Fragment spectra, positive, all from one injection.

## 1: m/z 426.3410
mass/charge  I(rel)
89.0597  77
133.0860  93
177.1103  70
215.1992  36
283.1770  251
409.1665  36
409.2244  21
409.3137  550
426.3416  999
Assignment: Likely formula C21H44O7 ([M+NH4]+, ion C21H48NO7+). Class: Organooxygen compounds. Eluted at 0.9 min.
Candidates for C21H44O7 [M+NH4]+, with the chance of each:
  CCCCCCCCCOCCOCCOCCOCCOCCOCCO (45%)
  other (55%)
Peak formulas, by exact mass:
  m/z 426.3416 C21H48NO7+ (precursor)
  m/z 409.3137 C21H45O7+
  m/z 215.1992 C13H27O2+
  m/z 133.0860 C6H13O3+
  m/z 89.0597 C4H9O2+

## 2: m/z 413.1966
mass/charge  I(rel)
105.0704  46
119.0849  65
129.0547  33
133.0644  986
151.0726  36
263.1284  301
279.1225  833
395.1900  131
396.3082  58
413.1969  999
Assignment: Ion formula C24H29O6+; adduct and structure open. Eluted at 0.9 min.
Peak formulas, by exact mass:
  m/z 413.1969 C24H29O6+ (precursor)
  m/z 279.1225 C15H19O5+
  m/z 263.1284 C15H19O4+
  m/z 133.0644 C9H9O+
  m/z 119.0849 C9H11+
  m/z 105.0704 C8H9+

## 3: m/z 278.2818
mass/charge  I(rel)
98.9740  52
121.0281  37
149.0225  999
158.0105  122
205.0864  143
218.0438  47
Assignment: Unknown. Eluted at 9.2 min.

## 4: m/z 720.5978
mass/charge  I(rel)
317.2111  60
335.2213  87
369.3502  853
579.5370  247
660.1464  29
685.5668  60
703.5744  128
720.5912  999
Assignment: Ion formula C47H78NO4+; adduct and structure open. Class: Steroids and steroid derivatives. Eluted at 9.1 min.
Peak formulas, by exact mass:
  m/z 720.5912 C47H78NO4+ (precursor)
  m/z 369.3502 C27H45+
  m/z 335.2213 C20H31O4+
  m/z 317.2111 C20H29O3+

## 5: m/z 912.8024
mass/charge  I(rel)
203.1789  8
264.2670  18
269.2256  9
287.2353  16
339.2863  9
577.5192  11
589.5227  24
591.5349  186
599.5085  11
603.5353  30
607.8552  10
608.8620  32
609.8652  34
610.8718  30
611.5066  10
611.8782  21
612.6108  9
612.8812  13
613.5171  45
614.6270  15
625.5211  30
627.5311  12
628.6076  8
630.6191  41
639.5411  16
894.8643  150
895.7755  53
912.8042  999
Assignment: Ion formula C58H106NO6+; adduct and structure open. Class: Glycerolipids. Eluted at 10.6 min.
Peak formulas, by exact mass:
  m/z 912.8042 C58H106NO6+ (precursor)
  m/z 895.7755 C58H103O6+
  m/z 630.6191 C42H80NO2+
  m/z 627.5311 C41H71O4+
  m/z 625.5211 C41H69O4+
  m/z 613.5171 C40H69O4+
  m/z 603.5353 C39H71O4+
  m/z 591.5349 C38H71O4+
  m/z 577.5192 C37H69O4+
  m/z 339.2863 C21H39O3+
  m/z 287.2353 C20H31O+
  m/z 269.2256 C20H29+
  m/z 264.2670 C18H34N+
  m/z 203.1789 C15H23+

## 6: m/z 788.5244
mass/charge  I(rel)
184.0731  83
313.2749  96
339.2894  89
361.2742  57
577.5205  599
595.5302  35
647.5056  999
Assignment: Ion formula C45H75NO8P+; adduct and structure open. Class: Glycerophospholipids. Eluted at 6.0 min.
Peak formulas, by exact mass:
  m/z 647.5056 C43H67O4+
  m/z 361.2742 C23H37O3+
  m/z 339.2894 C21H39O3+
  m/z 184.0731 C5H15NO4P+

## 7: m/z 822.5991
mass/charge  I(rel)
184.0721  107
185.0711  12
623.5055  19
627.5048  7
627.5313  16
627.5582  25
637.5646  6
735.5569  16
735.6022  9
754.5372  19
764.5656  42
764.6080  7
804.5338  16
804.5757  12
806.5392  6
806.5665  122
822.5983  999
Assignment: Ion formula C47H85NO8P+; adduct and structure open. Eluted at 6.1 min.
Peak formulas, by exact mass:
  m/z 822.5983 C47H85NO8P+ (precursor)
  m/z 806.5665 C46H81NO8P+
  m/z 764.5656 C45H81O7P+•
  m/z 754.5372 C42H77NO8P+
  m/z 735.6022 C45H84O5P+
  m/z 637.5646 C40H78O3P+
  m/z 627.5313 C41H71O4+
  m/z 184.0721 C5H15NO4P+

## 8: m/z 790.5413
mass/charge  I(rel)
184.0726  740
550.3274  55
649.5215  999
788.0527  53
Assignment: Ion formula C45H77NO8P+; adduct and structure open. Class: Glycerophospholipids. Eluted at 6.4 min.
Peak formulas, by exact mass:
  m/z 649.5215 C43H69O4+
  m/z 550.3274 C30H49NO6P+
  m/z 184.0726 C5H15NO4P+

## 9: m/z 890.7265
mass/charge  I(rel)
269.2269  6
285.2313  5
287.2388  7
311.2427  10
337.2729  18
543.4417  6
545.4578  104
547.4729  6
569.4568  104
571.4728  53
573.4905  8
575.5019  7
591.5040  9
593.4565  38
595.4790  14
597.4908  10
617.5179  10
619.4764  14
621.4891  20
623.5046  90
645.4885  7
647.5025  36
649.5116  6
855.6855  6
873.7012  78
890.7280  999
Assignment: Ion formula C57H96NO6+; adduct and structure open. Class: Glycerolipids. Eluted at 9.7 min.
Peak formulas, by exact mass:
  m/z 890.7280 C57H96NO6+ (precursor)
  m/z 855.6855 C57H91O5+
  m/z 647.5025 C43H67O4+
  m/z 645.4885 C43H65O4+
  m/z 623.5046 C41H67O4+
  m/z 621.4891 C41H65O4+
  m/z 619.4764 C37H65NO6+•
  m/z 595.4790 C35H65NO6+•
  m/z 593.4565 C39H61O4+
  m/z 575.5019 C37H67O4+
  m/z 571.4728 C37H63O4+
  m/z 569.4568 C37H61O4+
  m/z 547.4729 C35H63O4+
  m/z 337.2729 C21H37O3+
  m/z 269.2269 C20H29+

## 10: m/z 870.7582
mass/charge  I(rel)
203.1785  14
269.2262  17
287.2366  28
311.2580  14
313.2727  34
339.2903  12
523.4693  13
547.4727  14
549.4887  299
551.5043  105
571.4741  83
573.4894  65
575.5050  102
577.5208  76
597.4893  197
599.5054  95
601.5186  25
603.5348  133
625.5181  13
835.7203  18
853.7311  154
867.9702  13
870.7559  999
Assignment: Ion formula C55H100NO6+; adduct and structure open. Class: Glycerolipids. Eluted at 10.2 min.
Peak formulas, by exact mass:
  m/z 870.7559 C55H100NO6+ (precursor)
  m/z 853.7311 C55H97O6+
  m/z 835.7203 C55H95O5+
  m/z 625.5181 C41H69O4+
  m/z 603.5348 C39H71O4+
  m/z 601.5186 C39H69O4+
  m/z 599.5054 C39H67O4+
  m/z 597.4893 C39H65O4+
  m/z 575.5050 C37H67O4+
  m/z 573.4894 C37H65O4+
  m/z 571.4741 C37H63O4+
  m/z 547.4727 C35H63O4+
  m/z 523.4693 C33H63O4+
  m/z 313.2727 C19H37O3+
  m/z 311.2580 C19H35O3+
  m/z 287.2366 C20H31O+
  m/z 269.2262 C20H29+
  m/z 203.1785 C15H23+

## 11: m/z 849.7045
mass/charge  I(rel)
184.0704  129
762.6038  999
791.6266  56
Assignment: Ion formula C47H98N2O8P+; adduct and structure open. Eluted at 7.2 min.
Peak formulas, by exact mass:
  m/z 791.6266 C43H88N2O8P+
  m/z 762.6038 C42H85NO8P+

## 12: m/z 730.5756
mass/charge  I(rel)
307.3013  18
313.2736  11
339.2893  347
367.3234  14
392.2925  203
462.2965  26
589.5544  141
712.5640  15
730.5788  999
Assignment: C41H80NO7P, [M+H]+: PE O-36:2 or an isomer (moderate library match). Class: ether phosphatidylethanolamine. Eluted at 7.7 min.
Peak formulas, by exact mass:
  m/z 730.5788 C41H81NO7P+ (precursor)
  m/z 712.5640 C41H79NO6P+
  m/z 589.5544 C39H73O3+
  m/z 462.2965 C23H45NO6P+
  m/z 339.2893 C21H39O3+

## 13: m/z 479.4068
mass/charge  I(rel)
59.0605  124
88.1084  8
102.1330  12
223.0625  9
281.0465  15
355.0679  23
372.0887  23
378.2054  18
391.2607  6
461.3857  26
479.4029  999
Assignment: Ion formula C25H55N2O6+; adduct and structure open. Another ion of the same compound would help confirm this. Eluted at 2.1 min.
Peak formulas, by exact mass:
  m/z 479.4029 C25H55N2O6+ (precursor)
  m/z 59.0605 C2H7N2+

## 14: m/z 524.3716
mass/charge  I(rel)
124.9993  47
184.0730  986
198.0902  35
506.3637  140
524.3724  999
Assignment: Ion formula C26H55NO7P+; adduct and structure open. Class: Glycerophospholipids. Eluted at 2.2 min.
Peak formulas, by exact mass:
  m/z 524.3724 C26H55NO7P+ (precursor)
  m/z 184.0730 C5H15NO4P+
  m/z 124.9993 C2H6O4P+

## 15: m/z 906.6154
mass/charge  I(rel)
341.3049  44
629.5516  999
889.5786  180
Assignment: Ion formula C47H89NO13P+; adduct and structure open. Class: Glycerophospholipids. Eluted at 6.5 min.
Peak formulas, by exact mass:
  m/z 889.5786 C47H86O13P+
  m/z 341.3049 C21H41O3+

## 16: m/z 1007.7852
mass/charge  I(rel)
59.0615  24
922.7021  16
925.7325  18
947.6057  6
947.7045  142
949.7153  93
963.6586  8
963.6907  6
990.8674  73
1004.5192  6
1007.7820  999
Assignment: Ion formula C65H103N2O6+; adduct and structure open. Another ion of the same compound would help confirm this. Eluted at 9.8 min.
Peak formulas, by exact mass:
  m/z 1007.7820 C65H103N2O6+ (precursor)
  m/z 949.7153 C62H95NO6+•
  m/z 947.7045 C63H95O6+
  m/z 925.7325 C60H97N2O5+
  m/z 922.7021 C64H92NO3+

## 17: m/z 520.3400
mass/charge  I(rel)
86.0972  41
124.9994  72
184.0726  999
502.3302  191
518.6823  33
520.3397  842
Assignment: Ion formula C26H51NO7P+; adduct and structure open. Class: Glycerophospholipids. Eluted at 1.1 min.
Peak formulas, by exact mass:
  m/z 520.3397 C26H51NO7P+ (precursor)
  m/z 502.3302 C26H49NO6P+
  m/z 184.0726 C5H15NO4P+
  m/z 124.9994 C2H6O4P+
  m/z 86.0972 C5H12N+

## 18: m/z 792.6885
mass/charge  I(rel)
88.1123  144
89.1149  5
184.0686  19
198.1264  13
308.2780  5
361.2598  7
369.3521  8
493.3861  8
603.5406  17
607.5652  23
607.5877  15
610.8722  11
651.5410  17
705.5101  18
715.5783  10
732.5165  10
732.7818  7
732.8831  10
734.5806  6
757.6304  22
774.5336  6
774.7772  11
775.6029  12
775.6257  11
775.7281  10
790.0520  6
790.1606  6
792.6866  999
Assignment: No annotation. Eluted at 8.8 min.

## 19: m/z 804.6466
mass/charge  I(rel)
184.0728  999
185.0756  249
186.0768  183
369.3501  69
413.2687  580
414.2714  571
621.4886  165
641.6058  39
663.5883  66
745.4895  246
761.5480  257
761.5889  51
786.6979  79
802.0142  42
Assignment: Fragments are those of a phosphatidylcholine. Mass fits PC 37:0, C45H90NO8P, as [M+H]+. Eluted at 8.0 min.
Peak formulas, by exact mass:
  m/z 663.5883 C42H79O5+
  m/z 413.2687 C26H37O4+
  m/z 369.3501 C27H45+
  m/z 184.0728 C5H15NO4P+

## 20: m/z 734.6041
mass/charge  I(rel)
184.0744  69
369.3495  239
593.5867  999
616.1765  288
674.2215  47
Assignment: Ion formula C41H85NO7P+; adduct and structure open. Class: Glycerophospholipids. Eluted at 8.2 min.
Peak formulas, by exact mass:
  m/z 593.5867 C39H77O3+
  m/z 369.3495 C27H45+
  m/z 184.0744 C12H10NO+

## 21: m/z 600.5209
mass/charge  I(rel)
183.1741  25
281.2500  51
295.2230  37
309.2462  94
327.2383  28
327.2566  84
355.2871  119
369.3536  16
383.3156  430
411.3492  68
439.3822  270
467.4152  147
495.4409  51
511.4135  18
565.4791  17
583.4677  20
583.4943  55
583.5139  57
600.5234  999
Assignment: Formula only (level 4): ion C35H70NO6+; adduct uncertain. Eluted at 7.9 min.
Peak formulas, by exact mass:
  m/z 600.5234 C35H70NO6+ (precursor)
  m/z 583.4943 C35H67O6+
  m/z 495.4409 C31H59O4+
  m/z 383.3156 C23H43O4+
  m/z 327.2566 C22H33NO+•
  m/z 309.2462 C22H31N+•
  m/z 183.1741 C12H23O+

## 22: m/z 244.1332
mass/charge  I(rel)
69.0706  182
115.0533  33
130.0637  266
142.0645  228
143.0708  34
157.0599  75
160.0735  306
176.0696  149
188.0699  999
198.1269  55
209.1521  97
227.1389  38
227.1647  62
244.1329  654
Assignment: Likely formula C15H17NO2 ([M+H]+, ion C15H18NO2+). Class: Indoles and derivatives. Eluted at 0.5 min.
Candidates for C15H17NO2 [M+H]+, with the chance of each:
  Monaprenylindole A, CC(C)=CCc1ccc2c(CC(=O)O)c[nH]c2c1 (10%)
  CC(C)=CCOC(=O)Cc1c[nH]c2ccccc12 (in silico) (6%)
  other (84%)
Peak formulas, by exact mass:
  m/z 244.1329 C15H18NO2+ (precursor)
  m/z 198.1269 C14H16N+
  m/z 188.0699 C11H10NO2+
  m/z 176.0696 C10H10NO2+
  m/z 142.0645 C10H8N+
  m/z 130.0637 C9H8N+
  m/z 69.0706 C5H9+

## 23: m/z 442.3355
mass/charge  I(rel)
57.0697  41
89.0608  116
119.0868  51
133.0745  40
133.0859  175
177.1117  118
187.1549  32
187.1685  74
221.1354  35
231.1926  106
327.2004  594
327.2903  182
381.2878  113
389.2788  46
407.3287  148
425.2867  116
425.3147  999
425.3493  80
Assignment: No confident match or formula. Eluted at 0.6 min.

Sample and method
Species: Mus musculus
Sample: time: 24 weeks of age; strain: C57BL/6; treatment: high-fat diet, diet reversed to control; material: plasma
Project: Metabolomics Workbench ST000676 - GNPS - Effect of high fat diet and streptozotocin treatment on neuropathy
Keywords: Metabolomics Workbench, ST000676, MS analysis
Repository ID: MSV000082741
